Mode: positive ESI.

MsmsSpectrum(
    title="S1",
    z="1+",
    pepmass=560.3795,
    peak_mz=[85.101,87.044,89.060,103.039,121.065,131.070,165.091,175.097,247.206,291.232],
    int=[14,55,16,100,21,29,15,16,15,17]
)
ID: Composition C29H54NO9+; not identified further. RT 638 s.
Fragment ions: 85.101 C6H13+; 87.044 C4H7O2+; 89.060 C4H9O2+; 103.039 C4H7O3+; 121.065 C8H9O+; 131.070 C6H11O3+; 165.091 C10H13O2+; 175.097 C8H15O4+; 247.206 C17H27O+; 291.232 C19H31O2+

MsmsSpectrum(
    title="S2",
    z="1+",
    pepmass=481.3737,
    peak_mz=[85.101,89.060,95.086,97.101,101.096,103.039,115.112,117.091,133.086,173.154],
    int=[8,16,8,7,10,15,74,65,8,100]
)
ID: Likely formula C25H52O8 ([M+H]+, ion C25H53O8+). Class: Organooxygen compounds. RT 619 s.
Fragment ions: 85.101 C6H13+; 89.060 C4H9O2+; 95.086 C7H11+; 97.101 C7H13+; 101.096 C6H13O+; 103.039 C4H7O3+; 115.112 C7H15O+; 117.091 C6H13O2+; 173.154 C10H21O2+
Chance of each structure for C25H52O8 [M+H]+: CCCCOCC(C)OCC(C)OCC(C)OCC(C)OCC(C)OCC(C)OCC(C)O 0.14; not listed 0.86

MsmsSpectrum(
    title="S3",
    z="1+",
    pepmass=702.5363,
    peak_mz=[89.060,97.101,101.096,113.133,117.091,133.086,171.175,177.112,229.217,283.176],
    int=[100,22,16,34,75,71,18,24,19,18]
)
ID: Likely formula C35H72O12 ([M+NH4]+, ion C35H76NO12+). Class: Organooxygen compounds. RT 653 s.
Fragment ions: 89.060 C4H9O2+; 97.101 C7H13+; 101.096 C6H13O+; 113.133 C8H17+; 117.091 C6H13O2+; 171.175 C11H23O+; 177.112 C8H17O4+; 229.217 C14H29O2+; 283.176 C12H27O7+
Chance of each structure for C35H72O12 [M+NH4]+: CCCCCCCCOCC(C)OCC(C)OCC(C)OCC(C)OCC(C)OCCOCCOCCOCCOCCOCCO (in silico) 0.14; not listed 0.86

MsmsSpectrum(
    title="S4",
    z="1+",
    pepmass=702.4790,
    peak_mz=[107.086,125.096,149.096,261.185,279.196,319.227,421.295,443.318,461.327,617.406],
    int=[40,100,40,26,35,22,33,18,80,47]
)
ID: Likely formula C37H64O11 ([M+NH4]+, ion C37H68NO11+). RT 673 s.
Fragment ions: 107.086 C8H11+; 125.096 C8H13O+; 149.096 C10H13O+; 261.185 C17H25O2+; 279.196 C17H27O3+; 319.227 C20H31O3+; 421.295 C25H41O5+; 617.406 C36H57O8+ loss of CH11NO3
Chance of each structure for C37H64O11 [M+NH4]+: CCC1(C2OC(C3OC(O)(CO)C(C)CC3C)CC2C)CCC(C2(C)CCC3(CC(O)C(C)C(C(C)C(OC)C(C)C(=O)OC)O3)O2)O1 0.12; CCC1(C2OC(C3OC(CO)(OC)C(C)CC3C)CC2C)CCC(C2(C)CCC3(CC(O)C(C)C(C(C)C(OC)C(C)C(=O)O)O3)O2)O1 0.04; CCC1(C2CCC(CC)(C3OC(C4OC(O)(CO)C(C)CC4C)CC3C)O2)CCC2(CC(O)C(C)C(C(C)C(OC)C(C)C(=O)O)O2)O1 0.03; not listed 0.81

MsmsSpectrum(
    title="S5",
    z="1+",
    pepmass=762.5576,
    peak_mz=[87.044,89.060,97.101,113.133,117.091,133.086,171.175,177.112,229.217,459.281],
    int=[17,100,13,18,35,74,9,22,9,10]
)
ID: Likely formula C37H76O14 ([M+NH4]+, ion C37H80NO14+). RT 624 s.
Fragment ions: 87.044 C4H7O2+; 89.060 C4H9O2+; 97.101 C7H13+; 113.133 C8H17+; 117.091 C6H13O2+; 171.175 C11H23O+; 177.112 C8H17O4+; 229.217 C14H29O2+; 459.281 C20H43O11+
Chance of each structure for C37H76O14 [M+NH4]+: CCCCCCCCOCC(C)OCC(C)OCC(C)OCCOCCOCCOCCOCCOCCOCCOCCOCCOCCO (in silico) 0.17; CCCCCCCCCCCOCCOCCOCCOCCOCCOCCOCCOCCOCCOCCOCCOCCOCCO 0.04; not listed 0.79

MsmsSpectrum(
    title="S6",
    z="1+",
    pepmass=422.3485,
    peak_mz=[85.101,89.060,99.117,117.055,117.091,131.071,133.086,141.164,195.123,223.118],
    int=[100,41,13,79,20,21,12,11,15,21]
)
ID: Likely formula C22H44O6 ([M+NH4]+, ion C22H48NO6+). RT 681 s.
Fragment ions: 85.101 C6H13+; 99.117 C7H15+; 117.055 C5H9O3+; 117.091 C6H13O2+; 131.071 C6H11O3+; 141.164 C10H21+; 195.123 C8H19O5+; 223.118 C9H19O6+
Chance of each structure for C22H44O6 [M+NH4]+: methyl 2-[2-[2-(2-tridecoxyethoxy)ethoxy]ethoxy]acetate, CCCCCCCCCCCCCOCCOCCOCCOCC(=O)OC 0.28; not listed 0.72

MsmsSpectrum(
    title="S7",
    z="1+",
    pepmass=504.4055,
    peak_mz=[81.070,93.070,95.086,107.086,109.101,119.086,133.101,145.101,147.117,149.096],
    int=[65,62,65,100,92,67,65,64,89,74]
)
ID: Composition C31H54NO4+; not identified further. RT 685 s.
Fragment ions: 81.070 C6H9+; 93.070 C7H9+; 95.086 C7H11+; 107.086 C8H11+; 109.101 C8H13+; 119.086 C9H11+; 145.101 C11H13+; 147.117 C11H15+; 149.096 C10H13O+

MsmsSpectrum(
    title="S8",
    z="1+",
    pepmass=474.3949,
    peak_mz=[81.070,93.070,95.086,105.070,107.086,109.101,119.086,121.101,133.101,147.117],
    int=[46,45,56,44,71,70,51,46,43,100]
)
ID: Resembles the [M+NH4]+ spectrum of 24-oxocholesterol (LMST01010133) (CC(C)C(=O)CCC(C)C1CCC2C3CC=C4CC(O)CCC4(C)C3CCC12C, m/z 418.3680); the precursor differs by +C3H4O. Formula C30H48O3, [M+NH4]+. The scaffold is a hypothesis. RT 689 s.
Fragment ions: 81.070 C6H9+; 93.070 C7H9+; 95.086 C7H11+; 105.070 C8H9+; 107.086 C8H11+; 109.101 C8H13+; 119.086 C9H11+; 121.101 C9H13+; 147.117 C11H15+

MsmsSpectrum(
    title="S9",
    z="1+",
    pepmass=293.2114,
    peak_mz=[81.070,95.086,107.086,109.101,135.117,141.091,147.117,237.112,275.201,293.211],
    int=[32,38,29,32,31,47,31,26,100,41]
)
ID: Composition C18H29O3+; not identified further. RT 614 s.
Fragment ions: 81.070 C6H9+; 95.086 C7H11+; 107.086 C8H11+; 109.101 C8H13+; 135.117 C10H15+; 141.091 C8H13O2+; 147.117 C11H15+; 275.201 C18H27O2+ loss of H2O; 293.211 C18H29O3+ precursor

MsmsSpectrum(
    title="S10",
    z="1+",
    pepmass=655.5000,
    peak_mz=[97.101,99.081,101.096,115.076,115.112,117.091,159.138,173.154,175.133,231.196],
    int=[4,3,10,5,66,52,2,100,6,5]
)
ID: Composition C34H71O11+; not identified further. RT 655 s.
Fragment ions: 97.101 C7H13+; 101.096 C6H13O+; 115.076 C6H11O2+; 115.112 C7H15O+; 117.091 C6H13O2+; 173.154 C10H21O2+; 175.133 C9H19O3+; 231.196 C13H27O3+

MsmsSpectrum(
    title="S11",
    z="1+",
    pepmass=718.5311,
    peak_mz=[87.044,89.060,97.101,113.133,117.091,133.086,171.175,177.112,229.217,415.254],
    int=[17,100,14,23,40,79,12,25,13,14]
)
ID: Likely formula C35H72O13 ([M+NH4]+, ion C35H76NO13+). Class: Organooxygen compounds. RT 626 s.
Fragment ions: 87.044 C4H7O2+; 89.060 C4H9O2+; 97.101 C7H13+; 113.133 C8H17+; 117.091 C6H13O2+; 171.175 C11H23O+; 177.112 C8H17O4+; 229.217 C14H29O2+; 415.254 C18H39O10+
Chance of each structure for C35H72O13 [M+NH4]+: CCCCCCCCOCC(C)OCC(C)OCC(C)OCCOCCOCCOCCOCCOCCOCCOCCOCCO (in silico) 0.20; CCCCCCCCCCCOCCOCCOCCOCCOCCOCCOCCOCCOCCOCCOCCOCCO 0.03; not listed 0.77

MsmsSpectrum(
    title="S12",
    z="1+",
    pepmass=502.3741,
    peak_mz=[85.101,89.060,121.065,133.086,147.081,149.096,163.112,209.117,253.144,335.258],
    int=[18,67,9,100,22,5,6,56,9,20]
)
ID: Likely formula C27H48O7 ([M+NH4]+, ion C27H52NO7+). RT 621 s.
Fragment ions: 85.101 C6H13+; 121.065 C8H9O+; 147.081 C10H11O+; 149.096 C10H13O+; 163.112 C11H15O+; 209.117 C12H17O3+; 253.144 C14H21O4+
Chance of each structure for C27H48O7 [M+NH4]+: CCCCCCC(C)(C)c1ccc(OCCOCCOCCOCCOCCOCCO)cc1 0.18; CCCCCCCCCc1ccc(OCCOCCOCCOCCOCCOCCO)cc1 0.11; not listed 0.71

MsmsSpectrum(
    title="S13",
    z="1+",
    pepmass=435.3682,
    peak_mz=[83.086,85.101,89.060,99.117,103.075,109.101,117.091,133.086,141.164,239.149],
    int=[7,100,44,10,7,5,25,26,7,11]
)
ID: Likely formula C24H50O6 ([M+H]+, ion C24H51O6+). RT 677 s.
Fragment ions: 83.086 C6H11+; 85.101 C6H13+; 99.117 C7H15+; 103.075 C5H11O2+; 109.101 C8H13+; 117.091 C6H13O2+; 141.164 C10H21+; 239.149 C10H23O6+
Chance of each structure for C24H50O6 [M+H]+: CCCCCCCCCCCCOCC(C)OCC(C)OCCOCCOCCO 0.16; CCCCCCCCCCCCCCOCCOCCOCCOCCOCCO 0.13; CCCCCCCCCCOCC(C)OCC(C)OCC(C)OCC(C)OCCO (in silico) 0.05; not listed 0.66

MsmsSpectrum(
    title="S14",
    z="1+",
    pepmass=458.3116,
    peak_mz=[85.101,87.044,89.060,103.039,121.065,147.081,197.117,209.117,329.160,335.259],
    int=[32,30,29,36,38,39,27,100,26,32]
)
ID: Likely formula C24H40O7 ([M+NH4]+, ion C24H44NO7+). RT 625 s.
Fragment ions: 85.101 C6H13+; 87.044 C4H7O2+; 103.039 C4H7O3+; 121.065 C8H9O+; 147.081 C10H11O+; 197.117 C11H17O3+; 209.117 C12H17O3+; 329.160 C16H25O7+; 335.259 C21H35O3+

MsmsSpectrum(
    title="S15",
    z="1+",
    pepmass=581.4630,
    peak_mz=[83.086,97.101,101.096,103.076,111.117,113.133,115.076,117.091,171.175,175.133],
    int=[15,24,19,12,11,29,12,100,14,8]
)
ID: Best ion formula, uncertain: C31H65O9+. This ion alone may not settle the call. RT 682 s.
Fragment ions: 83.086 C6H11+; 97.101 C7H13+; 101.096 C6H13O+; 103.076 C5H11O2+; 111.117 C8H15+; 113.133 C8H17+; 115.076 C6H11O2+; 117.091 C6H13O2+; 171.175 C11H23O+; 175.133 C9H19O3+

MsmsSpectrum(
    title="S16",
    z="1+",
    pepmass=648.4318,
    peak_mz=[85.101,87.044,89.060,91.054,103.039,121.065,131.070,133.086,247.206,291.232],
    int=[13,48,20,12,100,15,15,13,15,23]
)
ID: Level 3: related to the [M+NH4]+ ion of Nonoxynol-9, CCCCCCCCCc1ccc(OCCOCCOCCOCCOCCOCCOCCOCCOCCO)cc1, with +O -H2 (+13.9793 Da). That gives C33H58O11 ([M+NH4]+). The scaffold is a hypothesis. RT 638 s.
Fragment ions: 85.101 C6H13+; 87.044 C4H7O2+; 89.060 C4H9O2+; 91.054 C7H7+; 103.039 C4H7O3+; 121.065 C8H9O+; 131.070 C6H11O3+; 247.206 C17H27O+; 291.232 C19H31O2+

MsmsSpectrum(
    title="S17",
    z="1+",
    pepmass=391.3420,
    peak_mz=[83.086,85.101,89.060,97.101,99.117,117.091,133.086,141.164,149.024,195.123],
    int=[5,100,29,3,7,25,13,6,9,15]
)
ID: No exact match. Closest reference: 3,6,9,12-Tetraoxatetracosan-1-ol, CCCCCCCCCCCCOCCOCCOCCOCCO ([M+H]+ 363.3105), shifted by +28.0313 (+C2H4). Formula C22H46O5, [M+H]+. Treat the relationship as a lead only. RT 678 s.
Fragment ions: 83.086 C6H11+; 85.101 C6H13+; 97.101 C7H13+; 99.117 C7H15+; 117.091 C6H13O2+; 141.164 C10H21+; 195.123 C8H19O5+

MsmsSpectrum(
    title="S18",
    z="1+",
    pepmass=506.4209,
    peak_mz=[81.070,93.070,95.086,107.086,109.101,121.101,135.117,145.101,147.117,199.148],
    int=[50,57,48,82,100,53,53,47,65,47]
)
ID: Composition C31H56NO4+; not identified further. RT 679 s.
Fragment ions: 81.070 C6H9+; 93.070 C7H9+; 95.086 C7H11+; 107.086 C8H11+; 109.101 C8H13+; 121.101 C9H13+; 135.117 C10H15+; 145.101 C11H13+; 147.117 C11H15+; 199.148 C15H19+

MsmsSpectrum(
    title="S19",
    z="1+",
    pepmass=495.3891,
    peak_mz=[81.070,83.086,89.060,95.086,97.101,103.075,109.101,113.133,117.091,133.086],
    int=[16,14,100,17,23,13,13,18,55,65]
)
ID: Likely formula C26H54O8 ([M+H]+, ion C26H55O8+). RT 646 s.
Fragment ions: 81.070 C6H9+; 83.086 C6H11+; 89.060 C4H9O2+; 95.086 C7H11+; 97.101 C7H13+; 103.075 C5H11O2+; 109.101 C8H13+; 113.133 C8H17+; 117.091 C6H13O2+
Chance of each structure for C26H54O8 [M+H]+: CCCCCCCCOCCOCCOCCOCCOCCOCCOCCOCCCC 0.10; Dodecylheptaglycol, CCCCCCCCCCCCOCCOCCOCCOCCOCCOCCOCCO 0.08; not listed 0.82

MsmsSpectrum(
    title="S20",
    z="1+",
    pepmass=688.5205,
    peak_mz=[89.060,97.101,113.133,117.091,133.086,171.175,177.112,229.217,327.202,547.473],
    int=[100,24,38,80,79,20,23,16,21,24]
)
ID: Likely formula C34H70O12 ([M+NH4]+, ion C34H74NO12+). RT 641 s.
Fragment ions: 89.060 C4H9O2+; 97.101 C7H13+; 113.133 C8H17+; 117.091 C6H13O2+; 171.175 C11H23O+; 177.112 C8H17O4+; 229.217 C14H29O2+; 327.202 C14H31O8+
Chance of each structure for C34H70O12 [M+NH4]+: CCCCCCCCOCC(C)OCC(C)OCC(C)OCC(C)OCCOCCOCCOCCOCCOCCOCCO (in silico) 0.17; not listed 0.83

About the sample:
Source given for the study: environmental samples
Acquired on: Q Exactive
Material: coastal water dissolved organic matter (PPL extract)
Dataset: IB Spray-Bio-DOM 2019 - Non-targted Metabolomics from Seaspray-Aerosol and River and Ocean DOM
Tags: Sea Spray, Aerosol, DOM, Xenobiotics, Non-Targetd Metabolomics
